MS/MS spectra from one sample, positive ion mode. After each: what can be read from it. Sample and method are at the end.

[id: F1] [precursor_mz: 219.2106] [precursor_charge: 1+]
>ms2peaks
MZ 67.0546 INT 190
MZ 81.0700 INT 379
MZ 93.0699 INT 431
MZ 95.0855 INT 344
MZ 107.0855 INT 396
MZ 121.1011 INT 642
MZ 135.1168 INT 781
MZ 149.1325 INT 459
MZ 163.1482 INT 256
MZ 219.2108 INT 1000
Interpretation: Composition C16H27+; not identified further. Elutes at 422 s.
Assigned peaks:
67.0546 C5H7+ (C11H20 lost)
81.0700 C6H9+ (C10H18 lost)
93.0699 C7H9+ (C9H18 lost)
95.0855 C7H11+ (C9H16 lost)
107.0855 C8H11+ (C8H16 lost)
121.1011 C9H13+ (C7H14 lost)
135.1168 C10H15+ (C6H12 lost)
149.1325 C11H17+ (C5H10 lost)
163.1482 C12H19+ (C4H8 lost)
219.2108 precursor

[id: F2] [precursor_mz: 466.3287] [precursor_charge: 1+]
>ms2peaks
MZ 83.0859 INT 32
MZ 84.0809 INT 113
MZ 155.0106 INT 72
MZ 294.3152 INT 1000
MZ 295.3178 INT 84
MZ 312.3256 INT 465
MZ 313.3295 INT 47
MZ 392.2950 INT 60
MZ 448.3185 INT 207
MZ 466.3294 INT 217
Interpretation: C23H49NO6P+; most likely C23H48NO6P as [M+H]+. No structure assigned. Class: Glycerophospholipids. Elutes at 422 s.
Assigned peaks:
84.0809 C5H10N+
155.0106 C3H8O5P+
294.3152 C20H40N+ (C3H9O6P lost)
312.3256 C20H42NO+ (C3H7O5P lost)
448.3185 C23H47NO5P+ (H2O lost)
466.3294 precursor

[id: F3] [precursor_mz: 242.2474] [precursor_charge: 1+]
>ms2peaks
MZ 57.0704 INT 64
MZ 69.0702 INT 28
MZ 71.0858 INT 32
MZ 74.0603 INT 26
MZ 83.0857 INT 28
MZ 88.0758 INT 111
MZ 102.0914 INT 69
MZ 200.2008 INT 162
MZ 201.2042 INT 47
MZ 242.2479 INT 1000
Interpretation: C15H32NO+; most likely C15H31NO as [M+H]+. No structure assigned. Class: Fatty Acyls. Elutes at 424 s.
Assigned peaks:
57.0704 C4H9+ (C11H23NO lost)
69.0702 C5H9+ (C10H23NO lost)
71.0858 C5H11+ (C10H21NO lost)
74.0603 C3H8NO+ (C12H24 lost)
83.0857 C6H11+ (C9H21NO lost)
88.0758 C4H10NO+ (C11H22 lost)
102.0914 C5H12NO+ (C10H20 lost)
200.2008 C12H26NO+ (C3H6 lost)
242.2479 precursor

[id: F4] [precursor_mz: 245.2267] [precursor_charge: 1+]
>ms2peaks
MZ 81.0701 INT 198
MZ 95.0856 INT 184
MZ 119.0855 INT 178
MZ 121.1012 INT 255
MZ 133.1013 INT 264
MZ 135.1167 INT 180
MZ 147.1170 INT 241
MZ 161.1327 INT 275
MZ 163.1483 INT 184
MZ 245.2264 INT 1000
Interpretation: Composition C18H29+; not identified further. Elutes at 424 s.
Assigned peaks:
81.0701 C6H9+ (C12H20 lost)
95.0856 C7H11+ (C11H18 lost)
119.0855 C9H11+ (C9H18 lost)
121.1012 C9H13+ (C9H16 lost)
133.1013 C10H13+ (C8H16 lost)
135.1167 C10H15+ (C8H14 lost)
147.1170 C11H15+ (C7H14 lost)
161.1327 C12H17+ (C6H12 lost)
163.1483 C12H19+ (C6H10 lost)
245.2264 precursor

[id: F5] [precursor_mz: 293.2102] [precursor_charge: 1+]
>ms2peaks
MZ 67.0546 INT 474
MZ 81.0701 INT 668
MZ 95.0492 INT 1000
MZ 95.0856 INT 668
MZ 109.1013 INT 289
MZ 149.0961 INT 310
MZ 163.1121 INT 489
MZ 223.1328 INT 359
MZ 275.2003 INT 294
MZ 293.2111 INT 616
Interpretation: Composition C18H29O3+; not identified further. Class: Fatty Acyls. Elutes at 425 s.
Assigned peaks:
67.0546 C5H7+
81.0701 C6H9+
95.0492 C6H7O+ (C12H22O2 lost)
95.0856 C7H11+ (C11H18O3 lost)
109.1013 C8H13+ (C10H16O3 lost)
149.0961 C10H13O+ (C8H16O2 lost)
163.1121 C11H15O+ (C7H14O2 lost)
223.1328 C13H19O3+ (C5H10 lost)
275.2003 C18H27O2+ (H2O lost)
293.2111 precursor

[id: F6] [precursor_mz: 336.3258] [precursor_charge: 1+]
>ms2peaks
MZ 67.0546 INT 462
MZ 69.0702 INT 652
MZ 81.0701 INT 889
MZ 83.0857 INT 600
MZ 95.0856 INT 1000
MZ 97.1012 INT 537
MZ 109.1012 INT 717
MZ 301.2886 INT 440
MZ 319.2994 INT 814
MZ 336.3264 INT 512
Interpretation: C22H42NO+; most likely C22H41NO as [M+H]+. No structure assigned. Elutes at 430 s.
Assigned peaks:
67.0546 C5H7+
69.0702 C5H9+
81.0701 C6H9+
83.0857 C6H11+
95.0856 C7H11+
97.1012 C7H13+
109.1012 C8H13+
301.2886 C22H37+ (H2O + NH3 lost)
319.2994 C22H39O+ (NH3 lost)
336.3264 precursor

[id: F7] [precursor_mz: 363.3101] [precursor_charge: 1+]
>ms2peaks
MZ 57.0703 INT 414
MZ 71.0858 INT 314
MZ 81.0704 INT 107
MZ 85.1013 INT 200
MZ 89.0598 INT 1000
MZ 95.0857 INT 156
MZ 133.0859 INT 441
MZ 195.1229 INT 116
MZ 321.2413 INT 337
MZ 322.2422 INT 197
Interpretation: Level 3: C20H42O5 | [M+H]+ | 3,6,9,12-Tetraoxatetracosan-1-ol or isomer | C(CCCCCC)CCCCCOCCOCCOCCOCCO Branching and double-bond position are not determined by this spectrum. Elutes at 432 s.
Assigned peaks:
57.0703 C4H9+
71.0858 C5H11+
85.1013 C6H13+
195.1229 C8H19O5+ (C12H24 lost)

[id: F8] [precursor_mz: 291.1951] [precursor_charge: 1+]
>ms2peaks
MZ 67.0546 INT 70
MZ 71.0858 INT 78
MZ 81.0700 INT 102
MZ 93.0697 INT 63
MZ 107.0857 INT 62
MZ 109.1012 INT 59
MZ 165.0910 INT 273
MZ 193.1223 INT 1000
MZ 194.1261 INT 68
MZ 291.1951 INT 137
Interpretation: Composition C18H27O3+; not identified further. Elutes at 432 s.
Assigned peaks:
67.0546 C5H7+
71.0858 C5H11+
81.0700 C6H9+
93.0697 C7H9+ (C11H18O3 lost)
107.0857 C8H11+ (C10H16O3 lost)
109.1012 C8H13+ (C10H14O3 lost)
165.0910 C10H13O2+ (C8H14O lost)
193.1223 C12H17O2+ (C6H10O lost)
291.1951 precursor

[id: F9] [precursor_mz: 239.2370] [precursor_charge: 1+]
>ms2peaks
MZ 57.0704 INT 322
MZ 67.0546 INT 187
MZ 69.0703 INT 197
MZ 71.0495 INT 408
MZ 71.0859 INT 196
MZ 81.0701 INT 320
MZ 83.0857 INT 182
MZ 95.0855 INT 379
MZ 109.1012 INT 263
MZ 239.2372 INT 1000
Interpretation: Composition C16H31O+; not identified further. Class: Fatty Acyls. Elutes at 435 s.
Assigned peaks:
57.0704 C4H9+ (C12H22O lost)
67.0546 C5H7+ (C11H24O lost)
69.0703 C5H9+ (C11H22O lost)
71.0495 C4H7O+ (C12H24 lost)
71.0859 C5H11+ (C11H20O lost)
81.0701 C6H9+ (C10H22O lost)
83.0857 C6H11+ (C10H20O lost)
95.0855 C7H11+ (C9H20O lost)
109.1012 C8H13+ (C8H18O lost)
239.2372 precursor

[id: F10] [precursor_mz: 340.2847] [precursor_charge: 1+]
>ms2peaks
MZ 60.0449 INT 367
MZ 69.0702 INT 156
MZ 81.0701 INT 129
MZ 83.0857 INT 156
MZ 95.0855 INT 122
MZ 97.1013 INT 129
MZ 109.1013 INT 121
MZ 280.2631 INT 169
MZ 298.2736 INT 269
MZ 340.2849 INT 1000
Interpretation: Composition C20H38NO3+; not identified further. Elutes at 435 s.
Assigned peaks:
60.0449 C2H6NO+
69.0702 C5H9+
81.0701 C6H9+
83.0857 C6H11+
95.0855 C7H11+
97.1013 C7H13+
109.1013 C8H13+
280.2631 C18H34NO+ (C2H4O2 lost)
298.2736 C18H36NO2+ (C2H2O lost)
340.2849 precursor

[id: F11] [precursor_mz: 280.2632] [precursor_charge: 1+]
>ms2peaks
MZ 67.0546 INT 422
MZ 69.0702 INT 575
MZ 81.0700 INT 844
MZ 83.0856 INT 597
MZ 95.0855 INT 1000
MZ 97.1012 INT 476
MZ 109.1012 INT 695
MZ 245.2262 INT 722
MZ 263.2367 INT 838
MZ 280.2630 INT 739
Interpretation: Composition C18H34NO+; not identified further. Class: Fatty Acyls. Co-elutes with F10, which gives this ion as a fragment: possibly formed in the source. Elutes at 436 s.
Assigned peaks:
67.0546 C5H7+
69.0702 C5H9+
81.0700 C6H9+ (C12H25NO lost)
83.0856 C6H11+ (C12H23NO lost)
95.0855 C7H11+ (C11H23NO lost)
97.1012 C7H13+ (C11H21NO lost)
109.1012 C8H13+ (C10H21NO lost)
245.2262 C18H29+ (H2O + NH3 lost)
263.2367 C18H31O+ (NH3 lost)
280.2630 precursor

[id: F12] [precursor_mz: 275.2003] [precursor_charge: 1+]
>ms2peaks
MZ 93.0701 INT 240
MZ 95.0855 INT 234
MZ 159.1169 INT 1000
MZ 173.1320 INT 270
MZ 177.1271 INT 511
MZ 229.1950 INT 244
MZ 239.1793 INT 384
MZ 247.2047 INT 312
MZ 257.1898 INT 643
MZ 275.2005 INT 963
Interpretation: Composition C18H27O2+; not identified further. Elutes at 437 s.
Assigned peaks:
93.0701 C7H9+ (C11H18O2 lost)
95.0855 C7H11+ (C11H16O2 lost)
159.1169 C12H15+ (C6H12O2 lost)
173.1320 C13H17+ (C5H10O2 lost)
177.1271 C12H17O+ (C6H10O lost)
229.1950 C17H25+ (CH2O2 lost)
239.1793 C18H23+ (2 H2O lost)
247.2047 C17H27O+ (CO lost)
257.1898 C18H25O+ (H2O lost)
275.2005 precursor

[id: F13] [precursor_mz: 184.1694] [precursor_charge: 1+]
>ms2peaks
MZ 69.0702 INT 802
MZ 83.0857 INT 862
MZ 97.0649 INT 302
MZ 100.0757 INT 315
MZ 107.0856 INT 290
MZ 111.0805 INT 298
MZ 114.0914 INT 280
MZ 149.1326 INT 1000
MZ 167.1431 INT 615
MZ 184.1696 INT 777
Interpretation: Composition C11H22NO+; not identified further. Elutes at 437 s.
Assigned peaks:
69.0702 C5H9+ (C6H13NO lost)
83.0857 C6H11+ (C5H11NO lost)
97.0649 C6H9O+ (C5H13N lost)
100.0757 C5H10NO+ (C6H12 lost)
107.0856 C8H11+ (C3H11NO lost)
111.0805 C7H11O+ (C4H11N lost)
114.0914 C6H12NO+ (C5H10 lost)
149.1326 C11H17+ (H2O + NH3 lost)
167.1431 C11H19O+ (NH3 lost)
184.1696 precursor

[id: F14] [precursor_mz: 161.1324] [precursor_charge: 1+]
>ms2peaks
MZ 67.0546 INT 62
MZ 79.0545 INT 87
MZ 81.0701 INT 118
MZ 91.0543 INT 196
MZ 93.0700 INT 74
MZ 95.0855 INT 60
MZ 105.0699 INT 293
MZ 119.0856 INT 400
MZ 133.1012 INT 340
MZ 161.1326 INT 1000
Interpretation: Composition C12H17+; not identified further. May be an in-source fragment. Elutes at 437 s.
Assigned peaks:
67.0546 C5H7+ (C7H10 lost)
79.0545 C6H7+ (C6H10 lost)
81.0701 C6H9+ (C6H8 lost)
91.0543 C7H7+ (C5H10 lost)
93.0700 C7H9+ (C5H8 lost)
95.0855 C7H11+ (C5H6 lost)
105.0699 C8H9+ (C4H8 lost)
119.0856 C9H11+ (C3H6 lost)
133.1012 C10H13+ (C2H4 lost)
161.1326 precursor

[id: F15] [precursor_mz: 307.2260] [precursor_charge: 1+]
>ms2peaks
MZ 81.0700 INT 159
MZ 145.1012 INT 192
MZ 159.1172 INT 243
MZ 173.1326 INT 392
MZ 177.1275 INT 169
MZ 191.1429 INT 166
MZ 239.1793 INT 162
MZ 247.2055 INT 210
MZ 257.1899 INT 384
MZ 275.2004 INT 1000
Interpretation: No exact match. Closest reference: FA 18:2;O3 ([M+H-2H2O]+ 293.2111), shifted by +14.0157 (+CH2). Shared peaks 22, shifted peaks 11. That gives C19H31O3+. The link is tentative. Elutes at 438 s.
Assigned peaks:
81.0700 C6H9+
145.1012 C11H13+ (C8H18O3 lost)
159.1172 C12H15+ (C7H16O3 lost)
173.1326 C13H17+ (C6H14O3 lost)
177.1275 C12H17O+ (C7H14O2 lost)
239.1793 C18H23+ (CH8O3 lost)
247.2055 C17H27O+ (C2H4O2 lost)
257.1899 C18H25O+ (CH6O2 lost)
275.2004 C18H27O2+ (CH4O lost)

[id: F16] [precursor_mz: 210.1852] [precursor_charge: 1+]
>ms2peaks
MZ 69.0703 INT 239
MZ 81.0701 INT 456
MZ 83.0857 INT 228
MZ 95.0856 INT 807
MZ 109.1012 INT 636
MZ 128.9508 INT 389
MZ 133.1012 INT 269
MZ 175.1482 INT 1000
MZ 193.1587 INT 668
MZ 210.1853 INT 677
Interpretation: Composition C13H24NO+; not identified further. Elutes at 439 s.
Assigned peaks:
69.0703 C5H9+ (C8H15NO lost)
81.0701 C6H9+ (C7H15NO lost)
83.0857 C6H11+ (C7H13NO lost)
95.0856 C7H11+ (C6H13NO lost)
109.1012 C8H13+ (C5H11NO lost)
133.1012 C10H13+ (C3H11NO lost)
175.1482 C13H19+ (H2O + NH3 lost)
193.1587 C13H21O+ (NH3 lost)
210.1853 precursor

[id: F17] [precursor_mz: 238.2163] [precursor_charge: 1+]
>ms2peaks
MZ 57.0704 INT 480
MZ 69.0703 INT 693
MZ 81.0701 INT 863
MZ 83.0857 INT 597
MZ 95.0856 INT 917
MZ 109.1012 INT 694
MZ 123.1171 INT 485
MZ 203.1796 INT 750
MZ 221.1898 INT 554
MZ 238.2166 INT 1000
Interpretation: Composition C15H28NO+; not identified further. Elutes at 439 s.
Assigned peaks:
57.0704 C4H9+ (C11H19NO lost)
69.0703 C5H9+ (C10H19NO lost)
81.0701 C6H9+ (C9H19NO lost)
83.0857 C6H11+ (C9H17NO lost)
95.0856 C7H11+ (C8H17NO lost)
109.1012 C8H13+ (C7H15NO lost)
123.1171 C9H15+ (C6H13NO lost)
203.1796 C15H23+ (H2O + NH3 lost)
221.1898 C15H25O+ (NH3 lost)
238.2166 precursor

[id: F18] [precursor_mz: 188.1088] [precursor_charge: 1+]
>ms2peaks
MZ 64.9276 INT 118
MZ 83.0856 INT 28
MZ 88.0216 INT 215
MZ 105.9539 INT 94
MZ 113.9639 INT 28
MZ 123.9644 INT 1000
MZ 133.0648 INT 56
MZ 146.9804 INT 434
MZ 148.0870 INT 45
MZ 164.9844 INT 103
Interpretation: Not annotated. Elutes at 440 s.

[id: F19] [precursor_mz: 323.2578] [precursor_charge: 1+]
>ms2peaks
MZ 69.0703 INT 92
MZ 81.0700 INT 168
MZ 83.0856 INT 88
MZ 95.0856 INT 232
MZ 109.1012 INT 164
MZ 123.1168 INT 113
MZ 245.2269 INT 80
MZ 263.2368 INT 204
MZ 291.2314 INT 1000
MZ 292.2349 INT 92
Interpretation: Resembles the [M+H-2H2O]+ spectrum of bempedoic acid (CC(C)(CCCCCC(O)CCCCCC(C)(C)C(=O)O)C(=O)O, m/z 309.2424); the precursor differs by +CH2. 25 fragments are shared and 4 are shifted. Ion formula C20H35O3+. Treat the relationship as a lead only. Elutes at 440 s.
Assigned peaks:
69.0703 C5H9+
81.0700 C6H9+
83.0856 C6H11+
95.0856 C7H11+
109.1012 C8H13+
123.1168 C9H15+
245.2269 C18H29+ (C2H6O3 lost)
263.2368 C18H31O+ (C2H4O2 lost)
291.2314 C19H31O2+ (CH4O lost)

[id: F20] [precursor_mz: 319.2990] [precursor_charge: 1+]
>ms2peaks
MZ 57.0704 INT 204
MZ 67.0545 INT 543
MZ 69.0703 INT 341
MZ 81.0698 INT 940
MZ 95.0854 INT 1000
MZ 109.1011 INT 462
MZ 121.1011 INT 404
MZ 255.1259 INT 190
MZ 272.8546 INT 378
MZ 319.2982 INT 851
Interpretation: Composition C22H39O+; not identified further. Elutes at 441 s.
Assigned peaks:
57.0704 C4H9+
67.0545 C5H7+
69.0703 C5H9+
81.0698 C6H9+
95.0854 C7H11+
109.1011 C8H13+
121.1011 C9H13+ (C13H26O lost)
319.2982 precursor

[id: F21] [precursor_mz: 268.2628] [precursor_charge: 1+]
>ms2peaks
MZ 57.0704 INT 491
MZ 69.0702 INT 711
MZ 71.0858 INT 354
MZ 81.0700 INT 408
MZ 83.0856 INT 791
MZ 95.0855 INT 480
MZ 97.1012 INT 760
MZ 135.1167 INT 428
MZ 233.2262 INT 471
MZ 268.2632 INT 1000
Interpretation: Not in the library, but it fragments like FA 18:1 amide offset by -14.0157 = -CH2. (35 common, 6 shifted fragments) Formula C17H33NO, [M+H]+. Reads as one CH2 fewer (demethylated form or lower homolog). Elutes at 443 s.
Assigned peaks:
57.0704 C4H9+
69.0702 C5H9+ (C12H25NO lost)
71.0858 C5H11+ (C12H23NO lost)
81.0700 C6H9+ (C11H25NO lost)
83.0856 C6H11+ (C11H23NO lost)
95.0855 C7H11+ (C10H23NO lost)
97.1012 C7H13+ (C10H21NO lost)
135.1167 C10H15+ (C7H19NO lost)
233.2262 C17H29+ (H2O + NH3 lost)
268.2632 precursor

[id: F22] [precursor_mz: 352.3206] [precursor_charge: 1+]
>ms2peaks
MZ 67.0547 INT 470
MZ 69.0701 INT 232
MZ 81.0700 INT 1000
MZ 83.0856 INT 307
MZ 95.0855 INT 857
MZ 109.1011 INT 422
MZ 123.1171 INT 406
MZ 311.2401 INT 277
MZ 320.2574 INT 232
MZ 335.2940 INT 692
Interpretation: C22H42NO2+; most likely C22H38O2 as [M+NH4]+. No structure assigned. Class: Fatty Acyls. Elutes at 443 s.
Assigned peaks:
67.0547 C5H7+
69.0701 C5H9+
81.0700 C6H9+
83.0856 C6H11+
95.0855 C7H11+
109.1011 C8H13+
123.1171 C9H15+
335.2940 C22H39O2+ (NH3 lost)

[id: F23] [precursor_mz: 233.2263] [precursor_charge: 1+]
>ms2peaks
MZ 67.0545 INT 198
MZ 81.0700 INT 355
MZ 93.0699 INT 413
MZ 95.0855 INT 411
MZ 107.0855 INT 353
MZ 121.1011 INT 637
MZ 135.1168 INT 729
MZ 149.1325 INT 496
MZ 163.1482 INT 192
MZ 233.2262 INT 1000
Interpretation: Composition C17H29+; not identified further. May be an in-source fragment. Elutes at 445 s.
Assigned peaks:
67.0545 C5H7+ (C12H22 lost)
81.0700 C6H9+ (C11H20 lost)
93.0699 C7H9+ (C10H20 lost)
95.0855 C7H11+ (C10H18 lost)
107.0855 C8H11+ (C9H18 lost)
121.1011 C9H13+ (C8H16 lost)
135.1168 C10H15+ (C7H14 lost)
149.1325 C11H17+ (C6H12 lost)
163.1482 C12H19+ (C5H10 lost)
233.2262 precursor

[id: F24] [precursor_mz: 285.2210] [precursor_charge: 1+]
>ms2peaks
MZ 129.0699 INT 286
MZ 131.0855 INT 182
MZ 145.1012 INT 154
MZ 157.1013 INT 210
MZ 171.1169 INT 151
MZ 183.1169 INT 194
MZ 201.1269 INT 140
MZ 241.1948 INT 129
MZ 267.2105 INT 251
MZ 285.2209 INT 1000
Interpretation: Composition C20H29O+; not identified further. Elutes at 447 s.
Assigned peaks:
129.0699 C10H9+ (C10H20O lost)
131.0855 C10H11+ (C10H18O lost)
145.1012 C11H13+ (C9H16O lost)
157.1013 C12H13+ (C8H16O lost)
171.1169 C13H15+ (C7H14O lost)
183.1169 C14H15+ (C6H14O lost)
201.1269 C14H17O+ (C6H12 lost)
241.1948 C18H25+ (C2H4O lost)
267.2105 C20H27+ (H2O lost)
285.2209 precursor

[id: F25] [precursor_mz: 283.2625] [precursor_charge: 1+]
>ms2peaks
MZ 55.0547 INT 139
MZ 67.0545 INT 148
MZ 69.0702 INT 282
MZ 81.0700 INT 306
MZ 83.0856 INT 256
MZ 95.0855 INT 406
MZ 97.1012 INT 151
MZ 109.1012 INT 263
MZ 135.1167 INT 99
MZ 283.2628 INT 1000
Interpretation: C18H35O2+; most likely C18H34O2 as [M+H]+. No structure assigned. Elutes at 452 s.
Assigned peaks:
55.0547 C4H7+
67.0545 C5H7+
69.0702 C5H9+
81.0700 C6H9+
83.0856 C6H11+
95.0855 C7H11+ (C11H24O2 lost)
97.1012 C7H13+ (C11H22O2 lost)
109.1012 C8H13+ (C10H22O2 lost)
135.1167 C10H15+ (C8H20O2 lost)
283.2628 precursor

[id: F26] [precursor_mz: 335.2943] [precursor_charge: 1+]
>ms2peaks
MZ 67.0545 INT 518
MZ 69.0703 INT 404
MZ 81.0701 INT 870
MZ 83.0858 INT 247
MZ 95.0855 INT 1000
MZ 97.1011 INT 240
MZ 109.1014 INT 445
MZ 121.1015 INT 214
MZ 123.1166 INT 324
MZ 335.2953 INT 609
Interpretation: Composition C22H39O2+; not identified further. Class: Fatty Acyls. Elutes at 453 s.
Assigned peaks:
67.0545 C5H7+
69.0703 C5H9+
81.0701 C6H9+
83.0858 C6H11+
95.0855 C7H11+
97.1011 C7H13+
109.1014 C8H13+
121.1015 C9H13+
123.1166 C9H15+
335.2953 precursor

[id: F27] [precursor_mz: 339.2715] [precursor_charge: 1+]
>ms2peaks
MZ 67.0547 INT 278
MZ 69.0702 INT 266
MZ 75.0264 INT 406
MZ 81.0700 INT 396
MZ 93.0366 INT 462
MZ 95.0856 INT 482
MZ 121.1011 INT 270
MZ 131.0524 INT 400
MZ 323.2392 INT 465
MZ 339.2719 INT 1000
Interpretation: Precursor ion composition C21H39OS+; no structure assigned. Elutes at 453 s.
Assigned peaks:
67.0547 C5H7+
69.0702 C5H9+
75.0264 C3H7S+
81.0700 C6H9+
93.0366 C3H9OS+
95.0856 C7H11+
121.1011 C9H13+
131.0524 C6H11OS+
323.2392 C20H35OS+ (CH4 lost)
339.2719 precursor

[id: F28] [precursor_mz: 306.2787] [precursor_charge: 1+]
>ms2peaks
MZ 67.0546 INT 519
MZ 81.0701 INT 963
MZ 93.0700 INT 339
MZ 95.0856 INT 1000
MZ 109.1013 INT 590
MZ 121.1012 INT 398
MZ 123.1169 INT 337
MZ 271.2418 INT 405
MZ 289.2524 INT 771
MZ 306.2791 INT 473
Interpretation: Composition C20H36NO+; not identified further. Elutes at 454 s.
Assigned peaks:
67.0546 C5H7+
81.0701 C6H9+
93.0700 C7H9+
95.0856 C7H11+
109.1013 C8H13+ (C12H23NO lost)
121.1012 C9H13+ (C11H23NO lost)
123.1169 C9H15+ (C11H21NO lost)
271.2418 C20H31+ (H2O + NH3 lost)
289.2524 C20H33O+ (NH3 lost)
306.2791 precursor

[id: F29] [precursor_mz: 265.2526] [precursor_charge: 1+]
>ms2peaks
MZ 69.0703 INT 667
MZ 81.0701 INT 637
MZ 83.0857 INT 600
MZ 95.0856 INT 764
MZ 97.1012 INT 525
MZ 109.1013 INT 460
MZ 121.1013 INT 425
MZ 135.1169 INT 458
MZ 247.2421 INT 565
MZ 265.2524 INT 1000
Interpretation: FA 18:1, C18H34O2, [M+H-H2O]+ (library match). Belongs to fatty acid. Elutes at 454 s.
Assigned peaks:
69.0703 C5H9+ (C13H24O lost)
81.0701 C6H9+ (C12H24O lost)
83.0857 C6H11+ (C12H22O lost)
95.0856 C7H11+ (C11H22O lost)
97.1012 C7H13+ (C11H20O lost)
109.1013 C8H13+ (C10H20O lost)
121.1013 C9H13+ (C9H20O lost)
135.1169 C10H15+ (C8H18O lost)
247.2421 C18H31+ (H2O lost)
265.2524 precursor

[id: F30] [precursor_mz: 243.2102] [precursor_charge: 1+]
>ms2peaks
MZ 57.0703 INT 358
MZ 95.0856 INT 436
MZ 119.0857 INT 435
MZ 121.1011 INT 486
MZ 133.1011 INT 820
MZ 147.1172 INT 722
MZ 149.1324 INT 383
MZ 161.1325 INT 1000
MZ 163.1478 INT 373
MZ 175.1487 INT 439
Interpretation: Composition C18H27+; not identified further. Elutes at 455 s.
Assigned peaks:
57.0703 C4H9+ (C14H18 lost)
95.0856 C7H11+ (C11H16 lost)
119.0857 C9H11+ (C9H16 lost)
121.1011 C9H13+ (C9H14 lost)
133.1011 C10H13+ (C8H14 lost)
147.1172 C11H15+ (C7H12 lost)
149.1324 C11H17+ (C7H10 lost)
161.1325 C12H17+ (C6H10 lost)
163.1478 C12H19+ (C6H8 lost)
175.1487 C13H19+ (C5H8 lost)

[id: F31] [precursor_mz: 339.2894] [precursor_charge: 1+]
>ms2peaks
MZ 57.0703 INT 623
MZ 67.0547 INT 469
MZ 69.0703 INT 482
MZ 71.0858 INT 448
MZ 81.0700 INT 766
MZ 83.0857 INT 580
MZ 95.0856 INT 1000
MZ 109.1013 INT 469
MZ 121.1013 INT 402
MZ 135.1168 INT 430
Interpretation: C21H39O3+; most likely C21H40O4 as [M+H-H2O]+. No structure assigned. Class: Glycerolipids. Elutes at 455 s.
Assigned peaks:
57.0703 C4H9+
67.0547 C5H7+
69.0703 C5H9+
71.0858 C5H11+
81.0700 C6H9+
83.0857 C6H11+
95.0856 C7H11+
109.1013 C8H13+
121.1013 C9H13+
135.1168 C10H15+

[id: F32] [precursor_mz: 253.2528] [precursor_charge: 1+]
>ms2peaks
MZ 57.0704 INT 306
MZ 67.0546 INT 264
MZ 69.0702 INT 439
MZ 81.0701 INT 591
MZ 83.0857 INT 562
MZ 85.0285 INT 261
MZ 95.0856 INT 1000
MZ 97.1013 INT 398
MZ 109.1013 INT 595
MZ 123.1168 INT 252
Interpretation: Composition C17H33O+; not identified further. Elutes at 456 s.
Assigned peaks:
57.0704 C4H9+ (C13H24O lost)
67.0546 C5H7+ (C12H26O lost)
69.0702 C5H9+ (C12H24O lost)
81.0701 C6H9+ (C11H24O lost)
83.0857 C6H11+ (C11H22O lost)
95.0856 C7H11+ (C10H22O lost)
97.1013 C7H13+ (C10H20O lost)
109.1013 C8H13+ (C9H20O lost)
123.1168 C9H15+ (C8H18O lost)

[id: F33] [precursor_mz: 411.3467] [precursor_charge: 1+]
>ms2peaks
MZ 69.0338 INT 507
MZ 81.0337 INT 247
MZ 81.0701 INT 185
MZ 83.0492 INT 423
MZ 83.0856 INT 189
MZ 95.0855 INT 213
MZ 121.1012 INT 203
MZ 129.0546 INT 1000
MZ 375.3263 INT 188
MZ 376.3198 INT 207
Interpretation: Composition C25H47O4+; not identified further. Elutes at 457 s.
Assigned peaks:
69.0338 C4H5O+
81.0337 C5H5O+
81.0701 C6H9+
83.0492 C5H7O+
83.0856 C6H11+
95.0855 C7H11+
121.1012 C9H13+
129.0546 C6H9O3+
375.3263 C25H43O2+ (2 H2O lost)

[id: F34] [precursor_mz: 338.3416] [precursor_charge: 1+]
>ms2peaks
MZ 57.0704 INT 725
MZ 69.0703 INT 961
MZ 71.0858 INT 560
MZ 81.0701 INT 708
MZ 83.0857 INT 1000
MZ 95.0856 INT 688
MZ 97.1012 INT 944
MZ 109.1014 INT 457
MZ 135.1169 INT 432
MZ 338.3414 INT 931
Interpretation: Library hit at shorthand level: FA 22:1 amide | C22H43NO | [M+H]+. Class: fatty acid amide. Elutes at 458 s.
Assigned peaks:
57.0704 C4H9+
69.0703 C5H9+
71.0858 C5H11+
81.0701 C6H9+
83.0857 C6H11+
95.0856 C7H11+
97.1012 C7H13+
109.1014 C8H13+
135.1169 C10H15+
338.3414 precursor

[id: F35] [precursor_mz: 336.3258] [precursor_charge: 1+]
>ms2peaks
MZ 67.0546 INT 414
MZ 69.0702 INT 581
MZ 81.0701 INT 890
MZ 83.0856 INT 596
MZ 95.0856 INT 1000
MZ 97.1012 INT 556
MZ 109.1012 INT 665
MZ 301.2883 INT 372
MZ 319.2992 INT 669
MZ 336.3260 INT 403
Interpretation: Composition C22H42NO+; not identified further. Elutes at 462 s.
Assigned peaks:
67.0546 C5H7+
69.0702 C5H9+
81.0701 C6H9+
83.0856 C6H11+
95.0856 C7H11+
97.1012 C7H13+
109.1012 C8H13+
301.2883 C22H37+ (H2O + NH3 lost)
319.2992 C22H39O+ (NH3 lost)
336.3260 precursor

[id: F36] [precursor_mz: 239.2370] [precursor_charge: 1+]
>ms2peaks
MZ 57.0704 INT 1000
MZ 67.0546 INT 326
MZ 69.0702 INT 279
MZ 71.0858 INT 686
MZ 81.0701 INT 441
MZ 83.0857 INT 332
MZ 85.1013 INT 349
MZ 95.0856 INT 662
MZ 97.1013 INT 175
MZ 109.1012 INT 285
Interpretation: Composition C16H31O+; not identified further. Class: Fatty Acyls. Elutes at 465 s.
Assigned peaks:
57.0704 C4H9+ (C12H22O lost)
67.0546 C5H7+ (C11H24O lost)
69.0702 C5H9+ (C11H22O lost)
71.0858 C5H11+ (C11H20O lost)
81.0701 C6H9+ (C10H22O lost)
83.0857 C6H11+ (C10H20O lost)
85.1013 C6H13+ (C10H18O lost)
95.0856 C7H11+ (C9H20O lost)
97.1013 C7H13+ (C9H18O lost)
109.1012 C8H13+ (C8H18O lost)

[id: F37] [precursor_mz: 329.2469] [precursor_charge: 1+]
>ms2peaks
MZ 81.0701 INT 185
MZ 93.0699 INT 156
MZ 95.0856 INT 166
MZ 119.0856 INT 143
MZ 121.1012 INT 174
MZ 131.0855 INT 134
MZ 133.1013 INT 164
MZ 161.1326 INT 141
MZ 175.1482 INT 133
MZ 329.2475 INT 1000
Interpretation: Composition C22H33O2+; not identified further. Class: Fatty Acyls. Elutes at 466 s.
Assigned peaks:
81.0701 C6H9+
93.0699 C7H9+
95.0856 C7H11+
119.0856 C9H11+
121.1012 C9H13+
131.0855 C10H11+ (C12H22O2 lost)
133.1013 C10H13+ (C12H20O2 lost)
161.1326 C12H17+ (C10H16O2 lost)
175.1482 C13H19+ (C9H14O2 lost)
329.2475 precursor

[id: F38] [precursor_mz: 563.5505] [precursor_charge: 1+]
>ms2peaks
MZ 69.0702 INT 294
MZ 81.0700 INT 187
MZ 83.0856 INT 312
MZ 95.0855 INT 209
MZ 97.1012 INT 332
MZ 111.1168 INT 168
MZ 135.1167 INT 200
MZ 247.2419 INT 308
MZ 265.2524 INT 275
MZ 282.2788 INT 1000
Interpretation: Composition C36H71N2O2+; not identified further. Class: Fatty Acyls. Elutes at 468 s.
Assigned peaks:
69.0702 C5H9+
81.0700 C6H9+
83.0856 C6H11+
95.0855 C7H11+
97.1012 C7H13+
111.1168 C8H15+
135.1167 C10H15+
247.2419 C18H31+
265.2524 C18H33O+
282.2788 C18H36NO+

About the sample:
Source: Mus musculus
MS platform: Q Exactive
Preparation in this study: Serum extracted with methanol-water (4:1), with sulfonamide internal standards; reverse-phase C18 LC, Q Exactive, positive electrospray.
Extract: methanol-water (4:1)
Material: serum
Treatment: sleep deprivation
Method: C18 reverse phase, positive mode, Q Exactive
Strain: C57BL/6N
Project: ONR Primary - plasma
